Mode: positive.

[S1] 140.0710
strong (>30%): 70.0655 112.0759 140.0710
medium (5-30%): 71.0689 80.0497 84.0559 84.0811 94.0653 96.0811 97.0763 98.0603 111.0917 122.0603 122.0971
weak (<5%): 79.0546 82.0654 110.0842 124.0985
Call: Ion formula C7H10NO2+; adduct and structure open. Retention time: 0.8 min.
Fragment ions: 70.0655 C4H8N+ (C3H2O2 lost) | 80.0497 C5H6N+ (C2H4O2 lost) | 82.0654 C5H8N+ (C2H2O2 lost) | 84.0811 C5H10N+ (C2O2 lost) | 94.0653 C6H8N+ (CH2O2 lost) | 96.0811 C6H10N+ (CO2 lost) | 98.0603 C5H8NO+ (C2H2O lost) | 112.0759 C6H10NO+ (CO lost) | 122.0603 C7H8NO+ (H2O lost) | 140.0710 C7H10NO2+ precursor

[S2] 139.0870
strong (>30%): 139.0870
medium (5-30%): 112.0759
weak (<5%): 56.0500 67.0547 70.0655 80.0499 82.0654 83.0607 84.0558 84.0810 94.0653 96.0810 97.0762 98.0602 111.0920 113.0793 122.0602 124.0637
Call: Ion formula C7H11N2O+; adduct and structure open. Retention time: 0.9 min.
Fragment ions: 56.0500 C3H6N+ (C4H5NO lost) | 67.0547 C5H7+ (C2H4N2O lost) | 70.0655 C4H8N+ (C3H3NO lost) | 80.0499 C5H6N+ (C2H5NO lost) | 82.0654 C5H8N+ (C2H3NO lost) | 83.0607 C4H7N2+ (C3H4O lost) | 84.0810 C5H10N+ (C2HNO lost) | 94.0653 C6H8N+ (CH3NO lost) | 96.0810 C6H10N+ (HNCO lost) | 97.0762 C5H9N2+ (C2H2O lost) | 98.0602 C5H8NO+ (C2H3N lost) | 111.0920 C6H11N2+ (CO lost) | 112.0759 C6H10NO+ (HCN lost) | 122.0602 C7H8NO+ (NH3 lost) | 139.0870 C7H11N2O+ precursor

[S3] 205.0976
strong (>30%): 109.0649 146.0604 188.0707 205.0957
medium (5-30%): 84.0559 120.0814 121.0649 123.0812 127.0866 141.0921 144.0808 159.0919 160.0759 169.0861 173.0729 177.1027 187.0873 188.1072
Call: Unassigned. Retention time: 0.9 min.

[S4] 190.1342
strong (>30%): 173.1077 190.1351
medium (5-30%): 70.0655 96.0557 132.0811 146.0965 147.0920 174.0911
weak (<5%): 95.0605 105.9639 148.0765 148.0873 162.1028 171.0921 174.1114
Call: Ion formula C11H16N3+; adduct and structure open. Retention time: 0.9 min.
Fragment ions: 70.0655 C4H8N+ (C7H8N2 lost) | 96.0557 C4H6N3+ (C7H10 lost) | 132.0811 C9H10N+ (C2H6N2 lost) | 146.0965 C10H12N+ (CH4N2 lost) | 147.0920 C9H11N2+ (C2H5N lost) | 148.0873 C8H10N3+ (C3H6 lost) | 162.1028 C9H12N3+ (C2H4 lost) | 173.1077 C11H13N2+ (NH3 lost) | 190.1351 C11H16N3+ precursor

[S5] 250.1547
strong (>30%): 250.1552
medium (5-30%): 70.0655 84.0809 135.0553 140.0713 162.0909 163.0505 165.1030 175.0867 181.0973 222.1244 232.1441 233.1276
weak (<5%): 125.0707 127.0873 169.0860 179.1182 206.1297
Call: Tentative composition C13H20N3O2+. Retention time: 0.9 min.
Fragment ions: 70.0655 C4H8N+ (C9H12N2O2 lost) | 84.0809 C5H10N+ (C8H10N2O2 lost) | 125.0707 C6H9N2O+ (C7H11NO lost) | 127.0873 C6H11N2O+ (C7H9NO lost) | 135.0553 C7H7N2O+ (C6H13NO lost) | 140.0713 C7H10NO2+ (C6H10N2 lost) | 162.0909 C10H12NO+ (C3H8N2O lost) | 163.0505 C8H7N2O2+ (C5H13N lost) | 165.1030 C9H13N2O+ (C4H7NO lost) | 175.0867 C10H11N2O+ (C3H9NO lost) | 179.1182 C10H15N2O+ (C3H5NO lost) | 181.0973 C9H13N2O2+ (C4H7N lost) | 206.1297 C11H16N3O+ (C2H4O lost) | 222.1244 C11H16N3O2+ (C2H4 lost) | 232.1441 C13H18N3O+ (H2O lost) | 250.1552 C13H20N3O2+ precursor

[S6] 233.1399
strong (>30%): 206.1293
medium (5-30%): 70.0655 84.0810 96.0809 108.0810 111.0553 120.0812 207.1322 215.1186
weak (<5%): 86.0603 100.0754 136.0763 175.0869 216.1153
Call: Ion formula C12H17N4O+; adduct and structure open. Retention time: 1.0 min.
Fragment ions: 70.0655 C4H8N+ (C8H9N3O lost) | 84.0810 C5H10N+ (C7H7N3O lost) | 96.0809 C6H10N+ (C6H7N3O lost) | 100.0754 C5H10NO+ (C7H7N3 lost) | 108.0810 C7H10N+ (C5H7N3O lost) | 111.0553 C5H7N2O+ (C7H10N2 lost) | 120.0812 C8H10N+ (C4H7N3O lost) | 206.1293 C11H16N3O+ (HCN lost)

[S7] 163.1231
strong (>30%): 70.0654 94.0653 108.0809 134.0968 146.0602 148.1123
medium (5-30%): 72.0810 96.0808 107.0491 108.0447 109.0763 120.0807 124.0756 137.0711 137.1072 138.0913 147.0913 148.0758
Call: Ion formula C10H15N2+; adduct and structure open. Retention time: 1.1 min.
Fragment ions: 70.0654 C4H8N+ (C6H7N lost) | 72.0810 C4H10N+ (C6H5N lost) | 94.0653 C6H8N+ (C4H7N lost) | 96.0808 C6H10N+ (C4H5N lost) | 108.0809 C7H10N+ (C3H5N lost) | 109.0763 C6H9N2+ (C4H6 lost) | 120.0807 C8H10N+ (C2H5N lost) | 134.0968 C9H12N+ (CH3N lost) | 137.1072 C8H13N2+ (C2H2 lost) | 147.0913 C9H11N2+ (CH4 lost)

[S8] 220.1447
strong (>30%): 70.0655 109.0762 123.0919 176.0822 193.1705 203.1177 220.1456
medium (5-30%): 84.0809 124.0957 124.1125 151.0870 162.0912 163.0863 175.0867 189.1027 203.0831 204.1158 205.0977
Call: C12H18N3O+; most likely C12H17N3O as [M+H]+. No structure assigned. Retention time: 1.1 min.
Fragment ions: 70.0655 C4H8N+ (C8H10N2O lost) | 84.0809 C5H10N+ (C7H8N2O lost) | 109.0762 C6H9N2+ (C6H9NO lost) | 123.0919 C7H11N2+ (C5H7NO lost) | 124.1125 C8H14N+ (C4H4N2O lost) | 151.0870 C8H11N2O+ (C4H7N lost) | 162.0912 C10H12NO+ (C2H6N2 lost) | 163.0863 C9H11N2O+ (C3H7N lost) | 175.0867 C10H11N2O+ (C2H7N lost) | 176.0822 C9H10N3O+ (C3H8 lost) | 189.1027 C11H13N2O+ (CH5N lost) | 203.1177 C12H15N2O+ (NH3 lost) | 220.1456 C12H18N3O+ precursor

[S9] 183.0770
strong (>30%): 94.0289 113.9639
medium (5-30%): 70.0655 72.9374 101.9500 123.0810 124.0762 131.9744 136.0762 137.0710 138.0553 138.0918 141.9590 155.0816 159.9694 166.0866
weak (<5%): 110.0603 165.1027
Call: C8H11N2O3+; most likely C8H10N2O3 as [M+H]+. No structure assigned. Likely class: Carboxylic acids and derivatives. Retention time: 1.3 min.
Fragment ions: 70.0655 C4H8N+ (C4H3NO3 lost) | 94.0289 C5H4NO+ (C3H7NO2 lost) | 110.0603 C6H8NO+ (C2H3NO2 lost) | 124.0762 C7H10NO+ (CHNO2 lost) | 137.0710 C7H9N2O+ (CH2O2 lost) | 138.0553 C7H8NO2+ (CH3NO lost) | 155.0816 C7H11N2O2+ (CO lost)
Structure candidates for C8H10N2O3 [M+H]+, most likely first: 2-(1H-pyrrole-2-carbonylamino)propanoic acid, CC(NC(=O)c1ccc[nH]1)C(=O)O 0.14 | not listed 0.86

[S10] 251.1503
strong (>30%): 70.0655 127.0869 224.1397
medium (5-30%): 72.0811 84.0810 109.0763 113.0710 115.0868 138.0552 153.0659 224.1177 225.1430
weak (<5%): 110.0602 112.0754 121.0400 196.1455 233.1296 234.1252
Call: Tentative composition C12H19N4O2+. Likely class: Carboxylic acids and derivatives. Retention time: 1.5 min.
Fragment ions: 70.0655 C4H8N+ (C8H11N3O2 lost) | 72.0811 C4H10N+ (C8H9N3O2 lost) | 84.0810 C5H10N+ (C7H9N3O2 lost) | 109.0763 C6H9N2+ (C6H10N2O2 lost) | 113.0710 C5H9N2O+ (C7H10N2O lost) | 115.0868 C5H11N2O+ (C7H8N2O lost) | 127.0869 C6H11N2O+ (C6H8N2O lost) | 138.0552 C7H8NO2+ (C5H11N3 lost) | 153.0659 C7H9N2O2+ (C5H10N2 lost) | 196.1455 C10H18N3O+ (C2HNO lost) | 224.1397 C11H18N3O2+ (HCN lost)

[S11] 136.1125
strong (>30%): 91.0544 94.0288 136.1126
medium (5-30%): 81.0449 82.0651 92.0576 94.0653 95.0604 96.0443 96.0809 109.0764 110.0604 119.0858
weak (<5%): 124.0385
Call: Ion formula C9H14N+; adduct and structure open. Likely class: Benzene and substituted derivatives. Retention time: 1.6 min.
Fragment ions: 82.0651 C5H8N+ (C4H6 lost) | 91.0544 C7H7+ (C2H7N lost) | 94.0653 C6H8N+ (C3H6 lost) | 96.0809 C6H10N+ (C3H4 lost) | 119.0858 C9H11+ (NH3 lost) | 136.1126 C9H14N+ precursor

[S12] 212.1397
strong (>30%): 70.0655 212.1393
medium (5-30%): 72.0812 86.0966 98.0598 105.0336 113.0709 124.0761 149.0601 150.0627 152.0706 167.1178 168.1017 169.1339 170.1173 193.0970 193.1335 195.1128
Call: Ion formula C10H18N3O2+; adduct and structure open. Retention time: 1.6 min.
Fragment ions: 70.0655 C4H8N+ (C6H10N2O2 lost) | 72.0812 C4H10N+ (C6H8N2O2 lost) | 86.0966 C5H12N+ (C5H6N2O2 lost) | 98.0598 C5H8NO+ (C5H10N2O lost) | 105.0336 C7H5O+ (C3H13N3O lost) | 113.0709 C5H9N2O+ (C5H9NO lost) | 124.0761 C7H10NO+ (C3H8N2O lost) | 152.0706 C8H10NO2+ (C2H8N2 lost) | 167.1178 C9H15N2O+ (CH3NO lost) | 168.1017 C9H14NO2+ (CH4N2 lost) | 169.1339 C9H17N2O+ (HNCO lost) | 170.1173 C9H16NO2+ (CH2N2 lost) | 195.1128 C10H15N2O2+ (NH3 lost) | 212.1393 C10H18N3O2+ precursor

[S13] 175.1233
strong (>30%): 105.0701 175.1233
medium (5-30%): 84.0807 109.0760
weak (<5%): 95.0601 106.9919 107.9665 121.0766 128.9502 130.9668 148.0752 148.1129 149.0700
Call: Ion formula C11H15N2+; adduct and structure open. Retention time: 1.7 min.
Fragment ions: 84.0807 C5H10N+ (C6H5N lost) | 95.0601 C5H7N2+ (C6H8 lost) | 105.0701 C8H9+ (C3H6N2 lost) | 109.0760 C6H9N2+ (C5H6 lost) | 121.0766 C7H9N2+ (C4H6 lost) | 148.1129 C10H14N+ (HCN lost) | 175.1233 C11H15N2+ precursor

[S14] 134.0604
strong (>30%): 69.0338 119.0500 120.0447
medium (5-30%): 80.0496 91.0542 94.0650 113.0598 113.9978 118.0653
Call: Ion formula C8H8NO+; adduct and structure open. Retention time: 2.0 min.
Fragment ions: 69.0338 C4H5O+ (C4H3N lost) | 80.0496 C5H6N+ (C3H2O lost) | 91.0542 C7H7+ (HNCO lost) | 120.0447 C7H6NO+ (CH2 lost)

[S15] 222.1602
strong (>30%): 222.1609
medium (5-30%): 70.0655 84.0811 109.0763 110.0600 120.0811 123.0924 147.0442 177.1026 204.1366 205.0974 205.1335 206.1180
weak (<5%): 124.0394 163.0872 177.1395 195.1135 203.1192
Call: Ion formula C12H20N3O+; adduct and structure open. Retention time: 2.1 min.
Fragment ions: 70.0655 C4H8N+ (C8H12N2O lost) | 84.0811 C5H10N+ (C7H10N2O lost) | 109.0763 C6H9N2+ (C6H11NO lost) | 110.0600 C6H8NO+ (C6H12N2 lost) | 120.0811 C8H10N+ (C4H10N2O lost) | 123.0924 C7H11N2+ (C5H9NO lost) | 163.0872 C9H11N2O+ (C3H9N lost) | 177.1026 C10H13N2O+ (C2H7N lost) | 177.1395 C11H17N2+ (CH3NO lost) | 205.1335 C12H17N2O+ (NH3 lost) | 222.1609 C12H20N3O+ precursor

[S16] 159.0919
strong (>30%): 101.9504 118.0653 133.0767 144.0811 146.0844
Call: Ion formula C10H11N2+; adduct and structure open. Retention time: 2.1 min.
Fragment ions: 118.0653 C8H8N+ (C2H3N lost) | 133.0767 C8H9N2+ (C2H2 lost) | 146.0844 C9H10N2+•

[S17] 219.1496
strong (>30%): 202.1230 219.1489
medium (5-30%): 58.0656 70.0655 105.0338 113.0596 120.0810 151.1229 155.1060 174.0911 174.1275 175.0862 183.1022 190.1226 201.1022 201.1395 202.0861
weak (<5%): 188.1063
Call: C13H19N2O+; most likely C13H18N2O as [M+H]+. No structure assigned. Retention time: 2.5 min.
Fragment ions: 58.0656 C3H8N+ (C10H11NO lost) | 70.0655 C4H8N+ (C9H11NO lost) | 105.0338 C7H5O+ (C6H14N2 lost) | 120.0810 C8H10N+ (C5H9NO lost) | 151.1229 C9H15N2+ (C4H4O lost) | 174.0911 C11H12NO+ (C2H7N lost) | 174.1275 C12H16N+ (CH3NO lost) | 175.0862 C10H11N2O+ (C3H8 lost) | 190.1226 C12H16NO+ (CH3N lost) | 201.1395 C13H17N2+ (H2O lost) | 202.1230 C13H16NO+ (NH3 lost) | 219.1489 C13H19N2O+ precursor

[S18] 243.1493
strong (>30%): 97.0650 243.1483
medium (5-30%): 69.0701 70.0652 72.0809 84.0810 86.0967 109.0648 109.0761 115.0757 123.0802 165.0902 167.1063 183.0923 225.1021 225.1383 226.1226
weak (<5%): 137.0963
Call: Ion formula C15H19N2O+; adduct and structure open. Retention time: 2.6 min.
Fragment ions: 69.0701 C5H9+ (C10H10N2O lost) | 70.0652 C4H8N+ (C11H11NO lost) | 72.0809 C4H10N+ (C11H9NO lost) | 84.0810 C5H10N+ (C10H9NO lost) | 86.0967 C5H12N+ (C10H7NO lost) | 97.0650 C6H9O+ (C9H10N2 lost) | 109.0648 C7H9O+ (C8H10N2 lost) | 109.0761 C6H9N2+ (C9H10O lost) | 123.0802 C8H11O+ (C7H8N2 lost) | 137.0963 C9H13O+ (C6H6N2 lost) | 183.0923 C12H11N2+ (C3H8O lost) | 225.1383 C15H17N2+ (H2O lost) | 226.1226 C15H16NO+ (NH3 lost) | 243.1483 C15H19N2O+ precursor

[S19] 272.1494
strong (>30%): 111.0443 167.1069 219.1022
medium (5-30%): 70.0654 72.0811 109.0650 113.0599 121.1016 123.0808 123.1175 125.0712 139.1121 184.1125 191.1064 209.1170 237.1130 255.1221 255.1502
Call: No annotation. Retention time: 2.7 min.

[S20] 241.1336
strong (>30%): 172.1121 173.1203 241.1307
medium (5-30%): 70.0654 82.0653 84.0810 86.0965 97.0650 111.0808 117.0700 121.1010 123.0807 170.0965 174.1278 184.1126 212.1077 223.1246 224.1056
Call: No confident match or formula. Retention time: 2.7 min.

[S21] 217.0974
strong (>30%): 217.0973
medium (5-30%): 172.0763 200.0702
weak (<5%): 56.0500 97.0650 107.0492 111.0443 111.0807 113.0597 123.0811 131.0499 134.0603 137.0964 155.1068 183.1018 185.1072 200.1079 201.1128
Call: C12H13N2O2+; most likely C12H12N2O2 as [M+H]+. No structure assigned. Retention time: 2.8 min.
Fragment ions: 56.0500 C3H6N+ (C9H7NO2 lost) | 97.0650 C6H9O+ (C6H4N2O lost) | 107.0492 C7H7O+ (C5H6N2O lost) | 111.0443 C6H7O2+ (C6H6N2 lost) | 113.0597 C6H9O2+ (C6H4N2 lost) | 123.0811 C8H11O+ (C4H2N2O lost) | 131.0499 C9H7O+ (C3H6N2O lost) | 134.0603 C8H8NO+ (C4H5NO lost) | 172.0763 C11H10NO+ (CH3NO lost) | 200.0702 C12H10NO2+ (NH3 lost) | 217.0973 C12H13N2O2+ precursor

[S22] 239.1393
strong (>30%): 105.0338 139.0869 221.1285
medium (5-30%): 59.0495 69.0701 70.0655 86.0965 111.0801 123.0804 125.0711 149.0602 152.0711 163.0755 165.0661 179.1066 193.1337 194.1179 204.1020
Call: C12H19N2O3+; most likely C12H18N2O3 as [M+H]+. No structure assigned. Retention time: 3.0 min.
Fragment ions: 59.0495 C3H7O+ (C9H12N2O2 lost) | 69.0701 C5H9+ (C7H10N2O3 lost) | 70.0655 C4H8N+ (C8H11NO3 lost) | 86.0965 C5H12N+ (C7H7NO3 lost) | 105.0338 C7H5O+ (C5H14N2O2 lost) | 111.0801 C7H11O+ (C5H8N2O2 lost) | 123.0804 C8H11O+ (C4H8N2O2 lost) | 125.0711 C6H9N2O+ (C6H10O2 lost) | 139.0869 C7H11N2O+ (C5H8O2 lost) | 149.0602 C9H9O2+ (C3H10N2O lost) | 152.0711 C8H10NO2+ (C4H9NO lost) | 163.0755 C10H11O2+ (C2H8N2O lost) | 165.0661 C8H9N2O2+ (C4H10O lost) | 179.1066 C11H15O2+ (CH4N2O lost) | 193.1337 C11H17N2O+ (CH2O2 lost) | 194.1179 C11H16NO2+ (CH3NO lost) | 204.1020 C12H14NO2+ (H2O + NH3 lost) | 221.1285 C12H17N2O2+ (H2O lost)

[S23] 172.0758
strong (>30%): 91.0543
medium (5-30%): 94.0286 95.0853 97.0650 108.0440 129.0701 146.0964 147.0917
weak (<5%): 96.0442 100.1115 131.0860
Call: Ion formula C11H10NO+; adduct and structure open. Retention time: 3.1 min.
Fragment ions: 91.0543 C7H7+ (C4H3NO lost) | 94.0286 C5H4NO+ (C6H6 lost) | 96.0442 C5H6NO+ (C6H4 lost) | 108.0440 C6H6NO+ (C5H4 lost) | 129.0701 C10H9+ (HNCO lost)

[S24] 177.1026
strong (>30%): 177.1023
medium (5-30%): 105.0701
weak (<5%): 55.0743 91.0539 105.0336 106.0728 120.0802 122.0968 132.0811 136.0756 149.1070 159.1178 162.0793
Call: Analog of C3 1 N-Acyl 2-phenylethylamine (C=CC(=O)NCCc1ccccc1); mass difference +0.9952, +N -CH. So [M+H]+ of C10H12N2O. The scaffold is a hypothesis. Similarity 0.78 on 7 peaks. Retention time: 3.3 min.
Fragment ions: 91.0539 C7H7+ (C3H6N2O lost) | 105.0701 C8H9+ (C2H4N2O lost) | 120.0802 C8H10N+ (C2H3NO lost) | 122.0968 C8H12N+ (C2HNO lost) | 132.0811 C9H10N+ (CH3NO lost) | 149.1070 C9H13N2+ (CO lost) | 162.0793 C9H10N2O+• | 177.1023 C10H13N2O+ precursor

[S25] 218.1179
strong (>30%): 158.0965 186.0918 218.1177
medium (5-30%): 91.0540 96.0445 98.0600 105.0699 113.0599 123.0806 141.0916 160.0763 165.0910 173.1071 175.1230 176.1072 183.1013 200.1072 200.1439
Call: Ion formula C13H16NO2+; adduct and structure open. Retention time: 3.4 min.
Fragment ions: 91.0540 C7H7+ (C6H9NO2 lost) | 96.0445 C5H6NO+ (C8H10O lost) | 98.0600 C5H8NO+ (C8H8O lost) | 105.0699 C8H9+ (C5H7NO2 lost) | 113.0599 C6H9O2+ (C7H7N lost) | 123.0806 C8H11O+ (C5H5NO lost) | 141.0916 C8H13O2+ (C5H3N lost) | 158.0965 C11H12N+ (C2H4O2 lost) | 160.0763 C10H10NO+ (C3H6O lost) | 165.0910 C10H13O2+ (C3H3N lost) | 176.1072 C11H14NO+ (C2H2O lost) | 186.0918 C12H12NO+ (CH4O lost) | 200.1072 C13H14NO+ (H2O lost) | 218.1177 C13H16NO2+ precursor

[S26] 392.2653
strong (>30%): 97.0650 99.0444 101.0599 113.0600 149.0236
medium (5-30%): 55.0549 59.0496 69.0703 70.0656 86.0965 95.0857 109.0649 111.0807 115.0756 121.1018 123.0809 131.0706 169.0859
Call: Ion formula C19H38NO7+; adduct and structure open. Retention time: 3.5 min.
Fragment ions: 55.0549 C4H7+ | 59.0496 C3H7O+ | 69.0703 C5H9+ | 95.0857 C7H11+ | 97.0650 C6H9O+ | 99.0444 C5H7O2+ | 101.0599 C5H9O2+ | 109.0649 C7H9O+ | 111.0807 C7H11O+ | 113.0600 C6H9O2+ | 115.0756 C6H11O2+ | 121.1018 C9H13+ | 123.0809 C8H11O+ | 131.0706 C6H11O3+ | 149.0236 C8H5O3+ | 169.0859 C9H13O3+

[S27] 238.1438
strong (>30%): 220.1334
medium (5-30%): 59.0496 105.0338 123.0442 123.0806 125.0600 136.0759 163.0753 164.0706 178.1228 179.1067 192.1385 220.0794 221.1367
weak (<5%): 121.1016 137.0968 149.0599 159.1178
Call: C13H20NO3+; most likely C13H19NO3 as [M+H]+. No structure assigned. Retention time: 3.6 min.
Fragment ions: 59.0496 C3H7O+ (C10H13NO2 lost) | 105.0338 C7H5O+ (C6H15NO2 lost) | 121.1016 C9H13+ (C4H7NO3 lost) | 123.0442 C7H7O2+ (C6H13NO lost) | 123.0806 C8H11O+ (C5H9NO2 lost) | 125.0600 C7H9O2+ (C6H11NO lost) | 136.0759 C8H10NO+ (C5H10O2 lost) | 137.0968 C9H13O+ (C4H7NO2 lost) | 149.0599 C9H9O2+ (C4H11NO lost) | 159.1178 C12H15+ (CH5NO3 lost) | 163.0753 C10H11O2+ (C3H9NO lost) | 164.0706 C9H10NO2+ (C4H10O lost) | 178.1228 C11H16NO+ (C2H4O2 lost) | 179.1067 C11H15O2+ (C2H5NO lost) | 192.1385 C12H18NO+ (CH2O2 lost) | 220.1334 C13H18NO2+ (H2O lost)

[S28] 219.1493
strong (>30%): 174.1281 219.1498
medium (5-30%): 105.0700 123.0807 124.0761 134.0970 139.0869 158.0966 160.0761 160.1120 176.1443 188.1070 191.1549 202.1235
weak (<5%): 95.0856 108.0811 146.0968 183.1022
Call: C13H19N2O+; most likely C13H18N2O as [M+H]+. No structure assigned. Retention time: 3.7 min.
Fragment ions: 95.0856 C7H11+ (C6H8N2O lost) | 105.0700 C8H9+ (C5H10N2O lost) | 108.0811 C7H10N+ (C6H9NO lost) | 123.0807 C8H11O+ (C5H8N2 lost) | 124.0761 C7H10NO+ (C6H9N lost) | 134.0970 C9H12N+ (C4H7NO lost) | 139.0869 C7H11N2O+ (C6H8 lost) | 146.0968 C10H12N+ (C3H7NO lost) | 158.0966 C11H12N+ (C2H7NO lost) | 160.0761 C10H10NO+ (C3H9N lost) | 160.1120 C11H14N+ (C2H5NO lost) | 174.1281 C12H16N+ (CH3NO lost) | 176.1443 C12H18N+ (HNCO lost) | 188.1070 C12H14NO+ (CH5N lost) | 191.1549 C12H19N2+ (CO lost) | 202.1235 C13H16NO+ (NH3 lost) | 219.1498 C13H19N2O+ precursor

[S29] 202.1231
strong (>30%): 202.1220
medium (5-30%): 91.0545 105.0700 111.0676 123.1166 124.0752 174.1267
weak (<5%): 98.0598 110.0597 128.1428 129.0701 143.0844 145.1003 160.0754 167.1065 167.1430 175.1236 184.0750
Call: Ion formula C13H16NO+; adduct and structure open. Retention time: 3.8 min.
Fragment ions: 91.0545 C7H7+ (C6H9NO lost) | 98.0598 C5H8NO+ (C8H8 lost) | 105.0700 C8H9+ (C5H7NO lost) | 110.0597 C6H8NO+ (C7H8 lost) | 124.0752 C7H10NO+ (C6H6 lost) | 129.0701 C10H9+ (C3H7NO lost) | 160.0754 C10H10NO+ (C3H6 lost) | 202.1220 C13H16NO+ precursor

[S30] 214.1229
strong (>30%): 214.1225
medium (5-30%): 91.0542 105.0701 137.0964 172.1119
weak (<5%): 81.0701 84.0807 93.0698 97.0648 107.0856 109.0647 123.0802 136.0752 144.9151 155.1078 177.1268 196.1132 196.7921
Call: Ion formula C14H16NO+; adduct and structure open. Retention time: 4.3 min.
Fragment ions: 81.0701 C6H9+ (C8H7NO lost) | 84.0807 C5H10N+ (C9H6O lost) | 91.0542 C7H7+ (C7H9NO lost) | 93.0698 C7H9+ (C7H7NO lost) | 97.0648 C6H9O+ (C8H7N lost) | 105.0701 C8H9+ (C6H7NO lost) | 107.0856 C8H11+ (C6H5NO lost) | 109.0647 C7H9O+ (C7H7N lost) | 123.0802 C8H11O+ (C6H5N lost) | 136.0752 C8H10NO+ (C6H6 lost) | 137.0964 C9H13O+ (C5H3N lost) | 172.1119 C12H14N+ (C2H2O lost) | 196.1132 C14H14N+ (H2O lost) | 214.1225 C14H16NO+ precursor

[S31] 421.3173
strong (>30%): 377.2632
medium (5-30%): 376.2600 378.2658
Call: No confident match or formula. Retention time: 4.9 min.

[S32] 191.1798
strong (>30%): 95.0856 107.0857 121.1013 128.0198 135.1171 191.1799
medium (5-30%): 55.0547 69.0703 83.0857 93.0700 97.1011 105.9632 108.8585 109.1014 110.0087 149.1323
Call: Ion formula C14H23+; adduct and structure open. Retention time: 5.1 min.
Fragment ions: 55.0547 C4H7+ (C10H16 lost) | 69.0703 C5H9+ (C9H14 lost) | 83.0857 C6H11+ (C8H12 lost) | 93.0700 C7H9+ (C7H14 lost) | 95.0856 C7H11+ (C7H12 lost) | 97.1011 C7H13+ (C7H10 lost) | 107.0857 C8H11+ (C6H12 lost) | 109.1014 C8H13+ (C6H10 lost) | 121.1013 C9H13+ (C5H10 lost) | 135.1171 C10H15+ (C4H8 lost) | 149.1323 C11H17+ (C3H6 lost) | 191.1799 C14H23+ precursor

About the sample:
Organism or sample type: Homo sapiens
Instrument: Q Exactive
Sample: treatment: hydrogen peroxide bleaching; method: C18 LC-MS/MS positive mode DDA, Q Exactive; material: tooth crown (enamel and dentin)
Study: phase 3 300 human teeth samples
MassIVE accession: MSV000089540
